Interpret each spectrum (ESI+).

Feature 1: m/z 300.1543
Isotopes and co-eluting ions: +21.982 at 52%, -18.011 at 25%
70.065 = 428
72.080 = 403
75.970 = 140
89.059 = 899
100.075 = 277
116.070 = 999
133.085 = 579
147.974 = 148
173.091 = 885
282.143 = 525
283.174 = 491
C13H22N3O5+; most likely C13H21N3O5 as [M+H]+. No structure assigned. Class: Carboxylic acids and derivatives. Retention time: 4.4 min. Energy setting: 35.
Ranked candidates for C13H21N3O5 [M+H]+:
  0.17 CC(C)C(NC=O)C(=O)NCC(=O)N1CCCC1C(=O)O (in silico)
  0.83 something else
Assigned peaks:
  70.065 = C4H8N+
  72.080 = C4H10N+
  89.059 = C4H9O2+
  100.075 = C5H10NO+
  116.070 = C5H10NO2+
  133.085 = C6H13O3+
  173.091 = C7H13N2O3+
  282.143 = C13H20N3O4+ loss of H2O

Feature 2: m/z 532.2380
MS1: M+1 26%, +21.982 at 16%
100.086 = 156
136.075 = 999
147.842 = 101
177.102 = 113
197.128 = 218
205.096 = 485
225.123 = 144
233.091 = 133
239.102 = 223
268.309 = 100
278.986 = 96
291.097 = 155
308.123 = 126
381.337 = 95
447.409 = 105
C25H34N5O8+; most likely C25H33N5O8 as [M+H]+. No structure assigned. Class: Polypeptides. Retention time: 4.4 min. Energy setting: 35.
Ranked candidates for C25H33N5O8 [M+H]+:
  0.09 C=C(NC(=O)C(CC(C)C)NC(=O)C1CCC(=O)N1)C(=O)NC(Cc1ccc(O)cc1)C(=O)NCC(=O)O (in silico)
  0.08 C=C(NC(=O)C(NC(=O)C1CCC(=O)N1)C(C)CC)C(=O)NC(Cc1ccc(O)cc1)C(=O)NCC(=O)O (in silico)
  0.83 something else
Assigned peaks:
  100.086 = C4H10N3+
  136.075 = C8H10NO+
  177.102 = C10H13N2O+
  197.128 = C10H17N2O2+
  205.096 = C11H13N2O2+
  225.123 = C11H17N2O3+
  233.091 = C12H13N2O3+
  239.102 = C11H15N2O4+
  291.097 = C14H15N2O5+
  308.123 = C14H18N3O5+

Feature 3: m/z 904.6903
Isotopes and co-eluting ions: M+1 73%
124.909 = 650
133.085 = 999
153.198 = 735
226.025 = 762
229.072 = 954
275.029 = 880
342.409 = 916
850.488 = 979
Not annotated. Retention time: 4.4 min. Energy setting: 35.

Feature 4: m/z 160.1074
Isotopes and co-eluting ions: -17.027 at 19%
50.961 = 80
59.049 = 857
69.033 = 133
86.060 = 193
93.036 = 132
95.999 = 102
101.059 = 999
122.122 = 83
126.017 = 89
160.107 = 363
C6H14N3O2+; most likely C6H13N3O2 as [M+H]+. No structure assigned. Class: Carboxylic acids and derivatives. Retention time: 4.4 min. Energy setting: 35.
Ranked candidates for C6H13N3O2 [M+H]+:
  0.48 Guanidinobutyric acid methyl ester, COC(=O)CCCNC(=N)N
  0.52 something else
Assigned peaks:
  59.049 = C3H7O+
  69.033 = C4H5O+ loss of C2H9N3O
  86.060 = C4H8NO+ loss of C2H6N2O
  101.059 = C5H9O2+ loss of CH5N3
  160.107 = precursor

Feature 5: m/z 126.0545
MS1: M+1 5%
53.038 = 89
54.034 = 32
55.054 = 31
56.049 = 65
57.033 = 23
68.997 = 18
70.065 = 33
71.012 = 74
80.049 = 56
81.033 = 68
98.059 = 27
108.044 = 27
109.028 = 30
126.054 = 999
The ion is C6H8NO2+. Retention time: 4.4 min. Energy setting: 35.
Assigned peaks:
  53.038 = C4H5+ loss of C2H3NO2
  54.034 = C3H4N+ loss of C3H4O2
  55.054 = C4H7+ loss of C2HNO2
  56.049 = C3H6N+ loss of C3H2O2
  57.033 = C3H5O+ loss of C3H3NO
  68.997 = C3HO2+ loss of C3H7N
  70.065 = C4H8N+ loss of C2O2
  71.012 = C3H3O2+ loss of C3H5N
  80.049 = C5H6N+ loss of CH2O2
  81.033 = C5H5O+ loss of CH3NO
  98.059 = C5H8NO+ loss of CO
  108.044 = C6H6NO+ loss of H2O
  109.028 = C6H5O2+ loss of NH3
  126.054 = precursor

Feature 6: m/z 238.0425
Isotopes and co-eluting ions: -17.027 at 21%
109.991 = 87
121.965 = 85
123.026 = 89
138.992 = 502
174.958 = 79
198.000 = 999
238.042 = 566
No annotation. Retention time: 4.4 min. Energy setting: 35.

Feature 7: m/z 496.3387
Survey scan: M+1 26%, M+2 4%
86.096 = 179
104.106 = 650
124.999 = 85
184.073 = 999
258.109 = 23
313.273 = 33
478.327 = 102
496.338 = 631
Lipid: LPC 16:0 (C24H50NO7P, [M+H]+). The spectrum gives chain length, not branching or attachment site. Retention time: 4.4 min. Energy setting: 35.
Assigned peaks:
  86.096 = C5H12N+
  104.106 = C5H14NO+
  124.999 = C2H6O4P+
  184.073 = C5H15NO4P+
  478.327 = C24H49NO6P+ loss of H2O
  496.338 = precursor

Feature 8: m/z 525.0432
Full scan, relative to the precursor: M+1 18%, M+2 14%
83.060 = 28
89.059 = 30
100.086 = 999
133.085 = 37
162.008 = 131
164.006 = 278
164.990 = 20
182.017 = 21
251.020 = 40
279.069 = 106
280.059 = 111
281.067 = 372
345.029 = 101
Not annotated. Retention time: 4.4 min. Energy setting: 35.

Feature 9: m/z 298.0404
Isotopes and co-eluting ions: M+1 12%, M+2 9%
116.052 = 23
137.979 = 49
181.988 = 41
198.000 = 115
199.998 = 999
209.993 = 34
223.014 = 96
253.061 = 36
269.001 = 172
No confident match or formula. Retention time: 4.4 min. Energy setting: 35.

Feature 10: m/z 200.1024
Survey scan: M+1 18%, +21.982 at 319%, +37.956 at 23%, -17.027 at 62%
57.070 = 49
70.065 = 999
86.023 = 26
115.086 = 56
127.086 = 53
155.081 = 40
C8H14N3O3+; most likely C8H13N3O3 as [M+H]+. No structure assigned. Class: Carboxylic acids and derivatives. Retention time: 4.4 min. Energy setting: 35.
Ranked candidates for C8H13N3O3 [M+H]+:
  0.42 1-(2-formamidoacetyl)pyrrolidine-2-carboxamide, NC(=O)C1CCCN1C(=O)CNC=O
  0.58 something else
Assigned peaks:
  57.070 = C4H9+
  70.065 = C4H8N+
  115.086 = C5H11N2O+ loss of C3H3NO2
  127.086 = C6H11N2O+ loss of C2H3NO2
  155.081 = C7H11N2O2+ loss of CH3NO

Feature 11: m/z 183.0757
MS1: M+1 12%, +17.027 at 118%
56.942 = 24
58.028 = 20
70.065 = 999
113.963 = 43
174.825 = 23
The ion is C8H11N2O3+. Retention time: 4.4 min. Energy setting: 35.
Assigned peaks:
  70.065 = C4H8N+

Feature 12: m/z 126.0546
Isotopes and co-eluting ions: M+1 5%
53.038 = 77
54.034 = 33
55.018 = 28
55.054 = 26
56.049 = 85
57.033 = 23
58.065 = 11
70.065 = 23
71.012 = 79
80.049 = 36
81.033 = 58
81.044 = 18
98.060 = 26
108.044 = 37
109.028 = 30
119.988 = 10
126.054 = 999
The ion is C6H8NO2+. Retention time: 4.4 min. Energy setting: 35.
Assigned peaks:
  53.038 = C4H5+ loss of C2H3NO2
  54.034 = C3H4N+ loss of C3H4O2
  55.018 = C3H3O+ loss of C3H5NO
  55.054 = C4H7+ loss of C2HNO2
  56.049 = C3H6N+ loss of C3H2O2
  57.033 = C3H5O+ loss of C3H3NO
  70.065 = C4H8N+ loss of C2O2
  71.012 = C3H3O2+ loss of C3H5N
  80.049 = C5H6N+ loss of CH2O2
  81.033 = C5H5O+ loss of CH3NO
  98.060 = C5H8NO+ loss of CO
  108.044 = C6H6NO+ loss of H2O
  109.028 = C6H5O2+ loss of NH3
  126.054 = precursor

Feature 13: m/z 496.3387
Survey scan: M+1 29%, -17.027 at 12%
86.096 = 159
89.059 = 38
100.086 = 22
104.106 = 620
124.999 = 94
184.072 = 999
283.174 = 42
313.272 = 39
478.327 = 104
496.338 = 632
Level 3: LPC 16:0 | C24H50NO7P | [M+H]+. The spectrum gives chain length, not branching or attachment site. Retention time: 4.4 min. Energy setting: 35.
Assigned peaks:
  86.096 = C5H12N+
  104.106 = C5H14NO+
  124.999 = C2H6O4P+
  184.072 = C5H15NO4P+
  478.327 = C24H49NO6P+ loss of H2O
  496.338 = precursor

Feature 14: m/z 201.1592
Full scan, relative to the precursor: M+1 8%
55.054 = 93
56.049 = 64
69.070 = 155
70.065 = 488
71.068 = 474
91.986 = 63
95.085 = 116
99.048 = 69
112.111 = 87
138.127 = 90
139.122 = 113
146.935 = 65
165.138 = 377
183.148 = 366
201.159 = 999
The ion is C10H21N2O2+. Retention time: 4.5 min. Energy setting: 35.
Assigned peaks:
  55.054 = C4H7+
  56.049 = C3H6N+
  69.070 = C5H9+
  70.065 = C4H8N+
  95.085 = C7H11+
  112.111 = C7H14N+ loss of C3H7NO2
  138.127 = C9H16N+ loss of CH5NO2
  139.122 = C8H15N2+ loss of C2H6O2
  165.138 = C10H17N2+ loss of 2 H2O
  183.148 = C10H19N2O+ loss of H2O
  201.159 = precursor

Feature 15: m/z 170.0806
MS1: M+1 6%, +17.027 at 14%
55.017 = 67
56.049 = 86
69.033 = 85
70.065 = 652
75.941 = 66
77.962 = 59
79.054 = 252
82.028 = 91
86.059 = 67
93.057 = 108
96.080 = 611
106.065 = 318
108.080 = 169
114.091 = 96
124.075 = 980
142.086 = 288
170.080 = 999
The ion is C8H12NO3+. Retention time: 4.5 min. Energy setting: 35.
Ranked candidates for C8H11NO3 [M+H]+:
  0.13 CC1OC(=O)C2CCCN2C1=O
  0.87 something else
Assigned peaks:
  55.017 = C3H3O+
  56.049 = C3H6N+
  69.033 = C4H5O+
  70.065 = C4H8N+
  79.054 = C6H7+ loss of C2H5NO3
  82.028 = C4H4NO+ loss of C4H8O2
  86.059 = C4H8NO+ loss of C4H4O2
  93.057 = C6H7N+•
  96.080 = C6H10N+ loss of C2H2O3
  106.065 = C7H8N+ loss of CH2O2 + H2O
  108.080 = C7H10N+ loss of CH2O3
  114.091 = C6H12NO+ loss of C2O2
  124.075 = C7H10NO+ loss of CH2O2
  142.086 = C7H12NO2+ loss of CO
  170.080 = precursor

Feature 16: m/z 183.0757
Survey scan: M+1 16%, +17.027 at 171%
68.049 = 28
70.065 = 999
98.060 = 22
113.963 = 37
The ion is C8H11N2O3+. Retention time: 4.5 min. Energy setting: 35.
Assigned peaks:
  70.065 = C4H8N+

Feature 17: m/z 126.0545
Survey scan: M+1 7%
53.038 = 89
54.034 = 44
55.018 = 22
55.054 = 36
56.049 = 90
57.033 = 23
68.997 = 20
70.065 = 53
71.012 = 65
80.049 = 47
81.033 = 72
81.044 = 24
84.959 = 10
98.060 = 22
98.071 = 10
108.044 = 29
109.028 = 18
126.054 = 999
The ion is C6H8NO2+. Retention time: 4.5 min. Energy setting: 35.
Assigned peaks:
  53.038 = C4H5+ loss of C2H3NO2
  54.034 = C3H4N+ loss of C3H4O2
  55.018 = C3H3O+ loss of C3H5NO
  55.054 = C4H7+ loss of C2HNO2
  56.049 = C3H6N+ loss of C3H2O2
  57.033 = C3H5O+ loss of C3H3NO
  68.997 = C3HO2+ loss of C3H7N
  70.065 = C4H8N+ loss of C2O2
  71.012 = C3H3O2+ loss of C3H5N
  80.049 = C5H6N+ loss of CH2O2
  81.033 = C5H5O+ loss of CH3NO
  98.060 = C5H8NO+ loss of CO
  108.044 = C6H6NO+ loss of H2O
  109.028 = C6H5O2+ loss of NH3
  126.054 = precursor

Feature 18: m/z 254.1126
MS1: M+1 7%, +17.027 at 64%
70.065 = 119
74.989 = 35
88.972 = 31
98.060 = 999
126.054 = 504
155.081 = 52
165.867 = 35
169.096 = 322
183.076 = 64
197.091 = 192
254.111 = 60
The ion is C11H16N3O4+. Class: Carboxylic acids and derivatives. Retention time: 4.5 min. Energy setting: 35.
Assigned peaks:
  70.065 = C4H8N+
  98.060 = C5H8NO+
  126.054 = C6H8NO2+
  155.081 = C7H11N2O2+ loss of C4H5NO2
  169.096 = C8H13N2O2+ loss of C3H3NO2
  183.076 = C8H11N2O3+ loss of C3H5NO
  197.091 = C9H13N2O3+ loss of C2H3NO
  254.111 = precursor

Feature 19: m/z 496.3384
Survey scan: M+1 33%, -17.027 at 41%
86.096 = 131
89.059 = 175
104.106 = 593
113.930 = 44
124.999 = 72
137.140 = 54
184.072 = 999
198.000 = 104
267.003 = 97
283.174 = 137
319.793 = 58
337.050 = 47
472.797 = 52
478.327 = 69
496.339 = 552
Fragments are those of a lysophosphatidylcholine. Mass fits LPC 16:0, C24H50NO7P, as [M+H]+. Branching and the place of the chain on the backbone are not determined. Retention time: 4.5 min. Energy setting: 35.
Assigned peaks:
  86.096 = C5H12N+
  104.106 = C5H14NO+
  124.999 = C2H6O4P+
  184.072 = C5H15NO4P+
  478.327 = C24H49NO6P+ loss of H2O
  496.339 = precursor

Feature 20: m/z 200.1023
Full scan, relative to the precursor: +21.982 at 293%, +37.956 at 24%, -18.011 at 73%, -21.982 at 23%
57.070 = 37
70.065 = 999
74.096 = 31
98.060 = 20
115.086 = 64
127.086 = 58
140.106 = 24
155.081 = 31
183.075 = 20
C8H14N3O3+; most likely C8H13N3O3 as [M+H]+. No structure assigned. Class: Carboxylic acids and derivatives. Retention time: 4.5 min. Energy setting: 35.
Ranked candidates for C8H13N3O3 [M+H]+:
  0.42 1-(2-formamidoacetyl)pyrrolidine-2-carboxamide, NC(=O)C1CCCN1C(=O)CNC=O
  0.58 something else
Assigned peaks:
  70.065 = C4H8N+
  115.086 = C5H11N2O+ loss of C3H3NO2
  127.086 = C6H11N2O+ loss of C2H3NO2

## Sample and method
Species: Homo sapiens
Acquired on: Obitrap ID-X Tribrid
Run details: clinical group: deceased body donor; decomposition stage: Fresh; material: tibial bone; method: HILIC, positive ESI, metabolomics; time: 2-10 days (fresh, pre-placement)
Project: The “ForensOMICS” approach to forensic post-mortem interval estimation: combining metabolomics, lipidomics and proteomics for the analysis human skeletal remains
